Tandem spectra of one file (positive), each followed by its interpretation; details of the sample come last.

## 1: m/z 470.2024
Intense, >25%: 343.1545 [C20H23O5+ loss of C2H9NO5], 357.1335 [C20H21O6+ loss of C2H11NO4], 371.1493 [C21H23O6+ loss of CH9NO4], 375.1444 [C20H23O7+ loss of C2H9NO3], 389.1599 [C21H25O7+ loss of CH7NO3], 399.1373, 407.1744, 417.1509, 435.1651 [C22H27O9+ loss of H2O + NH3], 453.1765 [C22H29O10+ loss of NH3].
Likely formula C22H28O10 ([M+NH4]+, ion C22H32NO10+). RT = 308 s

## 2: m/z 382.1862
Intense, >25%: 301.1438 [C18H21O4+ loss of CH7NO3], 319.1544 [C18H23O5+ loss of CH5NO2], 329.1386 [C19H21O5+ loss of 2 H2O + NH3], 347.1120, 347.1493 [C19H23O6+ loss of H2O + NH3], 365.1220, 365.1603 [C19H25O7+ loss of NH3], 382.1870 [C19H28NO7+ (precursor)]. Moderate, 5-25%: 255.1381 [C17H19O2+ loss of C2H9NO5], 283.1331 [C18H19O3+ loss of CH9NO4].
Likely formula C19H24O7 ([M+NH4]+, ion C19H28NO7+). RT = 308 s

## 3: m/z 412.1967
Intense, >25%: 285.1487 [C18H21O3+ loss of C2H9NO5], 313.1438 [C19H21O4+ loss of CH9NO4], 317.1389 [C18H21O5+ loss of C2H9NO3], 331.1544 [C19H23O5+ loss of CH7NO3], 349.1658 [C19H25O6+ loss of CH5NO2], 359.1493 [C20H23O6+ loss of 2 H2O + NH3], 377.1217, 377.1600 [C20H25O7+ loss of H2O + NH3], 395.1317, 395.1710 [C20H27O8+ loss of NH3].
Likely formula C20H26O8 ([M+NH4]+, ion C20H30NO8+). RT = 309 s

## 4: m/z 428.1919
Intense, >25%: 89.0598 [C4H9O2+], 103.0390 [C4H7O3+], 117.0547 [C5H9O3+], 127.0755 [C7H11O2+], 133.0860 [C6H13O3+], 141.0911 [C8H13O2+], 347.1489 [C19H23O6+ loss of CH7NO3], 375.1437 [C20H23O7+ loss of 2 H2O + NH3], 393.1546 [C20H25O8+ loss of H2O + NH3], 411.1669.
Likely formula C20H26O9 ([M+NH4]+, ion C20H30NO9+). RT = 309 s

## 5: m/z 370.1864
Intense, >25%: 101.0598 [C5H9O2+]. Moderate, 5-25%: 87.0442 [C4H7O2+], 89.0598 [C4H9O2+], 113.0598 [C6H9O2+], 133.0860 [C6H13O3+], 141.0911 [C8H13O2+], 289.1434 [C17H21O4+ loss of CH7NO3], 317.1385 [C18H21O5+ loss of 2 H2O + NH3], 335.1491 [C18H23O6+ loss of H2O + NH3], 353.1599 [C18H25O7+ loss of NH3].
Likely formula C18H24O7 ([M+NH4]+, ion C18H28NO7+). RT = 309 s

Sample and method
Source given for the study: Ocean Environmental Samples
MS platform: Q Exactive
Sample: method: Q Exactive
Data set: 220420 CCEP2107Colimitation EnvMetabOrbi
